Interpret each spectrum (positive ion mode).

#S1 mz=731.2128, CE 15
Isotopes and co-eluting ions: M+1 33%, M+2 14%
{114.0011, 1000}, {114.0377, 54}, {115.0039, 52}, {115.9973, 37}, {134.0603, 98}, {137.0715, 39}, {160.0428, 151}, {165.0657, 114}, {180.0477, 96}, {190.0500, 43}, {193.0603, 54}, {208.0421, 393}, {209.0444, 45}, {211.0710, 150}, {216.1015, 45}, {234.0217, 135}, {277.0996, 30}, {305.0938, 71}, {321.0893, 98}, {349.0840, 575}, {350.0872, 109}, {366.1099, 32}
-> Ion formula C32H39N6O10S2+; adduct and structure open. Likely class: Peptidomimetics. Estimated probability 1.00. Observed at 100 s.
Annotated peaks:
  114.0011: C4H4NOS+
  114.0377: C5H8NS+
  134.0603: C8H8NO+
  160.0428: C6H10NO2S+
  165.0657: C8H9N2O2+
  180.0477: C9H10NOS+
  190.0500: C10H8NO3+
  193.0603: C9H9N2O3+
  208.0421: C10H10NO2S+
  216.1015: C13H14NO2+
Candidates, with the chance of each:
  Amoxicillin, CC1(C)SC2C(NC(=O)C(N)c3ccc(O)cc3)C(=O)N2C1C(=O)O as [2M+H]+, p=0.30
  CC1(C)SC(C(NC(=O)C(N)c2ccc(O)cc2)C(=O)NC(C(=O)NC2C(=O)N3C2SC(C)(C)C3C(=O)O)c2ccc(O)cc2)NC1C(=O)O as [M+H]+, p=0.05
  not listed, p=0.65

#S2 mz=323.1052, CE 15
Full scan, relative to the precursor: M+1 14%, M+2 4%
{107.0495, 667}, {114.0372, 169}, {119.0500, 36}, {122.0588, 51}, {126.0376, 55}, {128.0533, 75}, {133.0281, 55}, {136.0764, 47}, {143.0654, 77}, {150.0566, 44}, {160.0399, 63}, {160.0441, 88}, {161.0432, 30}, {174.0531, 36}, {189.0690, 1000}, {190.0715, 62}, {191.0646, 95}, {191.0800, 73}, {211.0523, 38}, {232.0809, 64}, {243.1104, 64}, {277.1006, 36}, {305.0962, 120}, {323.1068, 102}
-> C15H19N2O4S+; most likely C15H18N2O4S as [M+H]+. No structure assigned. Estimated probability 0.94. Observed at 52 s.
Annotated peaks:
  107.0495: C7H7O+
  114.0372: C5H8NS+
  122.0588: C7H8NO+
  126.0376: C6H8NS+ loss of C9H11NO4
  128.0533: C6H10NS+ loss of C9H9NO4
  133.0281: C8H5O2+ loss of C7H14N2O2S
  136.0764: C8H10NO+ loss of C7H9NO3S
  160.0399: C9H6NO2+ loss of C6H13NO2S
  160.0441: C6H10NO2S+ loss of C9H9NO2
  189.0690: C7H13N2O2S+ loss of C8H6O2
  191.0646: C10H11N2S+ loss of C5H8O4
  191.0800: C10H11N2O2+ loss of C5H8O2S
  232.0809: C13H14NOS+ loss of C2H5NO3
  305.0962: C15H17N2O3S+ loss of H2O
  323.1068: C15H19N2O4S+ (precursor)

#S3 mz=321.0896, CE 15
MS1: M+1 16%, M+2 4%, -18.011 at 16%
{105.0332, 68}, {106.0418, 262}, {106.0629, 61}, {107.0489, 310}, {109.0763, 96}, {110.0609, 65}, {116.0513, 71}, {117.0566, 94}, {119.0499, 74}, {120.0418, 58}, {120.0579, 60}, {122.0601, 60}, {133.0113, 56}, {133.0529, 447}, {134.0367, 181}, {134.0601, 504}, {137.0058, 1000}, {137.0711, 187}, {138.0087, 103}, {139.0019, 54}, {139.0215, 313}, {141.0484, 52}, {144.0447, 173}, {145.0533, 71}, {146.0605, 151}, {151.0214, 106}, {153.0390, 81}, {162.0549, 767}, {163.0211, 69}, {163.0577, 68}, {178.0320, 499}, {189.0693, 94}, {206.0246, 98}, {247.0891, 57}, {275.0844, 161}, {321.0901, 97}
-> Best ion formula, uncertain: C15H17N2O4S+. Estimated probability 0.58. Observed at 100 s.
Annotated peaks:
  105.0332: C7H5O+
  107.0489: C7H7O+
  109.0763: C6H9N2+
  110.0609: C6H8NO+
  119.0499: C8H7O+
  122.0601: C7H8NO+ loss of C8H9NO3S
  133.0113: C8H5S+ loss of C7H12N2O4
  134.0601: C8H8NO+ loss of C7H9NO3S
  137.0058: C7H5OS+ loss of C8H12N2O3
  137.0711: C7H9N2O+ loss of C8H8O3S
  139.0215: C7H7OS+ loss of C8H10N2O3
  141.0484: C6H9N2S+ loss of C9H8O4
  144.0447: C9H6NO+ loss of C6H11NO3S
  146.0605: C9H8NO+ loss of C6H9NO3S
  151.0214: C8H7OS+ loss of C7H10N2O3
  162.0549: C9H8NO2+ loss of C6H9NO2S
  163.0211: C9H7OS+ loss of C6H10N2O3
  178.0320: C9H8NOS+ loss of C6H9NO3
  189.0693: C7H13N2O2S+ loss of C8H4O2
  247.0891: C13H15N2OS+ loss of C2H2O3
  275.0844: C14H15N2O2S+ loss of CH2O2
  321.0901: C15H17N2O4S+ (precursor)
Candidates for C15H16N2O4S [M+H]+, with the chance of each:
  6beta-[(p-hydroxybenzylidene)amino]penicillanic acid, CC1(C)SC2C(N=Cc3ccc(O)cc3)C(=O)N2C1C(=O)O, p=0.15
  not listed, p=0.85

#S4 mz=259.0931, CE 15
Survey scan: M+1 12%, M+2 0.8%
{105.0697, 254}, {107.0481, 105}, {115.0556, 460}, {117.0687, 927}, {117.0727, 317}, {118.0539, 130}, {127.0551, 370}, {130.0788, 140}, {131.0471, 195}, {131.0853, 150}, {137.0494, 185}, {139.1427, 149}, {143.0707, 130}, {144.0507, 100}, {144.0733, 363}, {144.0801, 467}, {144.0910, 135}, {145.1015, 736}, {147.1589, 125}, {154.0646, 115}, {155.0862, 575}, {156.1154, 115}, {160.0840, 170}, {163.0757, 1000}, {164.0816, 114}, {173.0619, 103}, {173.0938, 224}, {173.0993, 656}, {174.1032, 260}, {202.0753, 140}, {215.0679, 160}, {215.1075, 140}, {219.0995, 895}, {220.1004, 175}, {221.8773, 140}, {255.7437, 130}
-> Ion formula C13H16NaO4+; adduct and structure open. This ion alone may not settle the call. Estimated probability 0.94. Observed at 264 s.
Annotated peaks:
  105.0697: C8H9+ loss of C5H7NaO4
  115.0556: C9H7+ loss of C4H9NaO4
  127.0551: C10H7+ loss of C3H9NaO4
  131.0471: C7H8NaO+ loss of C6H8O3
  131.0853: C10H11+ loss of C3H5NaO4
  143.0707: C7H11O3+ loss of C6H5NaO
  145.1015: C11H13+ loss of C2H3NaO4
  155.0862: C12H11+ loss of CH5NaO4
  163.0757: C10H11O2+ loss of C3H5NaO2
  173.0938: C10H14NaO+ loss of C3H2O3
  215.0679: C11H12NaO3+ loss of C2H4O

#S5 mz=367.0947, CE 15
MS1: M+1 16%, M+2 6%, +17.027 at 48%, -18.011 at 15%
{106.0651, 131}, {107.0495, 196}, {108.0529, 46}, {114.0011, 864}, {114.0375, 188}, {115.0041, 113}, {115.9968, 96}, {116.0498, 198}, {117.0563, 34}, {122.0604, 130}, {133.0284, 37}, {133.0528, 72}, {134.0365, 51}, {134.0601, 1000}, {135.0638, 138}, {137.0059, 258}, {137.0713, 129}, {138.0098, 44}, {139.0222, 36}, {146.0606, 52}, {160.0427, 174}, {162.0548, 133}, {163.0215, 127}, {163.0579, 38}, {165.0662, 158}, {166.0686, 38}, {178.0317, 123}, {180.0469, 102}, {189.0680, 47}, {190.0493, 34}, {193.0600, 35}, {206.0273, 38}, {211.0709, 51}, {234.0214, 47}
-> C16H19N2O6S+; most likely C16H18N2O6S as [M+H]+. No structure assigned. Likely class: Peptidomimetics. Estimated probability 0.98. Observed at 109 s.
Annotated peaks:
  106.0651: C7H8N+
  107.0495: C7H7O+
  114.0011: C4H4NOS+
  114.0375: C5H8NS+
  115.9968: C3H2NO4+
  116.0498: C8H6N+
  122.0604: C7H8NO+
  134.0601: C8H8NO+
  137.0059: C7H5OS+
  137.0713: C7H9N2O+
  146.0606: C9H8NO+
  160.0427: C6H10NO2S+
  162.0548: C9H8NO2+
  163.0215: C9H7OS+
  165.0662: C8H9N2O2+
  178.0317: C9H8NOS+ loss of C7H11NO5
  180.0469: C9H10NOS+ loss of C7H9NO5
  189.0680: C7H13N2O2S+ loss of C9H6O4
  211.0709: C9H11N2O4+ loss of C7H8O2S
  234.0214: C11H8NO3S+ loss of C5H11NO3
Candidates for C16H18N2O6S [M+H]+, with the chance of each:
  CC1(C)SC2C(NC(=O)C(O)c3ccc(O)cc3)C(=O)N2C1C(=O)O (in silico), p=0.20
  not listed, p=0.80

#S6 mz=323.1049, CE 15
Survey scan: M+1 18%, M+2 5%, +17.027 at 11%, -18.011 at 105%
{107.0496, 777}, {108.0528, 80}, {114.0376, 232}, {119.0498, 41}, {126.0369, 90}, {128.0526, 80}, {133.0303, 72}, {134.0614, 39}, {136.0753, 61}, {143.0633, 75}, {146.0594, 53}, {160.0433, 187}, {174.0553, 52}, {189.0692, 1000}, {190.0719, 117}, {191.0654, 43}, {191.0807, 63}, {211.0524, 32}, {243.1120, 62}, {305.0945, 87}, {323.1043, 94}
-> C15H19N2O4S+; most likely C15H18N2O4S as [M+H]+. No structure assigned. Estimated probability 0.96. Observed at 104 s.
Annotated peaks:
  107.0496: C7H7O+
  114.0376: C5H8NS+
  119.0498: C8H7O+
  126.0369: C6H8NS+ loss of C9H11NO4
  128.0526: C6H10NS+ loss of C9H9NO4
  136.0753: C8H10NO+ loss of C7H9NO3S
  143.0633: C6H11N2S+ loss of C9H8O4
  146.0594: C9H8NO+ loss of C6H11NO3S
  160.0433: C6H10NO2S+ loss of C9H9NO2
  174.0553: C10H8NO2+ loss of C5H11NO2S
  189.0692: C7H13N2O2S+ loss of C8H6O2
  191.0654: C10H11N2S+ loss of C5H8O4
  191.0807: C10H11N2O2+ loss of C5H8O2S
  243.1120: C14H15N2O2+ loss of CH4O2S
  305.0945: C15H17N2O3S+ loss of H2O
  323.1043: C15H19N2O4S+ (precursor)

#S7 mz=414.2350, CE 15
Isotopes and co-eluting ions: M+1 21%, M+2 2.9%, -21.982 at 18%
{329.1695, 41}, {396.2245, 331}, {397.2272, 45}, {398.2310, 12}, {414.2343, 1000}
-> Best formula C24H29F2N3O as [M+H]+; not identified further. Observed at 487 s.
Annotated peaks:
  329.1695: C21H23F2O+ loss of C3H7N3
  396.2245: C24H28F2N3+ loss of H2O
  414.2343: C24H30F2N3O+ (precursor)

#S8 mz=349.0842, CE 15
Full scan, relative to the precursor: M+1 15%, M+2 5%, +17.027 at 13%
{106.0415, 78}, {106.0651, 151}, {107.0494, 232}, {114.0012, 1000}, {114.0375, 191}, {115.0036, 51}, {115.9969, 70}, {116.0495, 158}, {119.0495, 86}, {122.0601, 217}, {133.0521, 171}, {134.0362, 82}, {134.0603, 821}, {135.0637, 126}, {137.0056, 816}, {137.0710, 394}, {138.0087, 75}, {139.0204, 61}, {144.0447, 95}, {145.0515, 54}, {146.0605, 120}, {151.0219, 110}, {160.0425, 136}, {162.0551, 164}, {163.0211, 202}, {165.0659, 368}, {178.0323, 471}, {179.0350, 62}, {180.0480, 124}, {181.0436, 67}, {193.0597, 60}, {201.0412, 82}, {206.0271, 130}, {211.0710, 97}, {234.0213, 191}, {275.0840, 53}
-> C16H17N2O5S+; most likely C16H16N2O5S as [M+H]+. No structure assigned. Estimated probability 0.95. Observed at 96 s.
Annotated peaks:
  106.0651: C7H8N+
  107.0494: C7H7O+
  114.0012: C4H4NOS+
  114.0375: C5H8NS+
  115.9969: C3H2NO4+
  116.0495: C8H6N+
  119.0495: C8H7O+
  122.0601: C7H8NO+
  134.0603: C8H8NO+
  137.0056: C7H5OS+
  137.0710: C7H9N2O+
  139.0204: C7H7OS+
  144.0447: C9H6NO+
  146.0605: C9H8NO+
  151.0219: C8H7OS+ loss of C8H10N2O4
  160.0425: C6H10NO2S+ loss of C10H7NO3
  162.0551: C9H8NO2+ loss of C7H9NO3S
  163.0211: C9H7OS+ loss of C7H10N2O4
  165.0659: C8H9N2O2+ loss of C8H8O3S
  178.0323: C9H8NOS+ loss of C7H9NO4
  180.0480: C9H10NOS+ loss of C7H7NO4
  181.0436: C8H9N2OS+ loss of C8H8O4
  193.0597: C9H9N2O3+ loss of C7H8O2S
  206.0271: C10H8NO2S+ loss of C6H9NO3
  211.0710: C9H11N2O4+ loss of C7H6OS
  234.0213: C11H8NO3S+ loss of C5H9NO2
  275.0840: C14H15N2O2S+ loss of C2H2O3

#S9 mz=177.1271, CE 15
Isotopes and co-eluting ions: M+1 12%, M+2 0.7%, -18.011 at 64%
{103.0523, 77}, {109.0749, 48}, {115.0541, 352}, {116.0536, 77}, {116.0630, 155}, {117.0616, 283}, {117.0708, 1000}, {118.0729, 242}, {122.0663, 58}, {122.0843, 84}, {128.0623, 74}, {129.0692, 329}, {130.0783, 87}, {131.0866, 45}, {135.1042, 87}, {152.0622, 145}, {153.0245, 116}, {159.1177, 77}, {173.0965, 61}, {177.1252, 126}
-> Ion formula C12H17O+; adduct and structure open. Estimated probability 1.00. Observed at 269 s.
Annotated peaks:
  115.0541: C9H7+ loss of C3H10O
  117.0708: C9H9+ loss of C3H8O
  129.0692: C10H9+ loss of C2H8O
  131.0866: C10H11+ loss of C2H6O
  159.1177: C12H15+ loss of H2O

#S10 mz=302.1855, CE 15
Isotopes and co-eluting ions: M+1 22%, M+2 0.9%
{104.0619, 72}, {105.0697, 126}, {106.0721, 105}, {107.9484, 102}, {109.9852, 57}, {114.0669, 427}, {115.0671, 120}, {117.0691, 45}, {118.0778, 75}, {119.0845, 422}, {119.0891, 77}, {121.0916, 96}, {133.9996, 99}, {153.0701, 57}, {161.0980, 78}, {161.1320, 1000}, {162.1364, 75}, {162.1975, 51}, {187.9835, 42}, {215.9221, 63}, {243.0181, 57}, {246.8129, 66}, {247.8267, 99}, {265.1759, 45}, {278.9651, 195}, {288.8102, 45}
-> C17H24N3O2+; most likely C17H23N3O2 as [M+H]+. No structure assigned. Likely class: Prenol lipids. Estimated probability 0.93. Observed at 482 s.
Annotated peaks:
  105.0697: C8H9+ loss of C9H15N3O2
  114.0669: C4H8N3O+ loss of C13H16O
  117.0691: C9H9+ loss of C8H15N3O2
  119.0845: C9H11+ loss of C8H13N3O2
  153.0701: C12H9+ loss of C5H15N3O2
  161.1320: C12H17+ loss of C5H7N3O2
Candidates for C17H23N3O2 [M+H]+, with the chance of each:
  CC(C)Cc1ccc(C(C)C(=O)NC2=NC(=O)CN2C)cc1, p=0.26
  CC(C)Cc1ccc(C(C)C(=O)N(C)Cc2ncon2)cc1, p=0.05
  not listed, p=0.69

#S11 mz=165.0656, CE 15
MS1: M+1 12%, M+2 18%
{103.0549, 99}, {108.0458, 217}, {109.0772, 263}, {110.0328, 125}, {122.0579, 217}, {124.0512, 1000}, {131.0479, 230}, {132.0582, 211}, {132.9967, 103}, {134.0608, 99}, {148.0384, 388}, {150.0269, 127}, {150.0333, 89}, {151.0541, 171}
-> Ion formula C8H9N2O2+; adduct and structure open. Estimated probability 0.94. Observed at 94 s.
Annotated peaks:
  108.0458: C6H6NO+ loss of C2H3NO
  109.0772: C6H9N2+ loss of C2O2
  148.0384: C8H6NO2+ loss of NH3
Candidates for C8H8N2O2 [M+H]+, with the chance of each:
  phthalamide, NC(=O)c1ccccc1C(N)=O, p=0.32
  2,3-dihydro-1,3-benzoxazole-7-carboxamide, NC(=O)c1cccc2c1OCN2, p=0.03
  not listed, p=0.65

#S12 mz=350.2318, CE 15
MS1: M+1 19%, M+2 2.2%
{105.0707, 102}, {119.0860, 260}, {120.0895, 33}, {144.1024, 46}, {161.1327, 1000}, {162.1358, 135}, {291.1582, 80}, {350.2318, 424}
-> Ion formula C20H32NO4+; adduct and structure open. Estimated probability 0.99. Observed at 410 s.
Annotated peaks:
  105.0707: C8H9+
  119.0860: C9H11+
  144.1024: C7H14NO2+
  161.1327: C12H17+ loss of C8H15NO4
  291.1582: C17H23O4+ loss of C3H9N
  350.2318: C20H32NO4+ (precursor)

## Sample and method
Acquired on: Waters SYNAPT G2-S
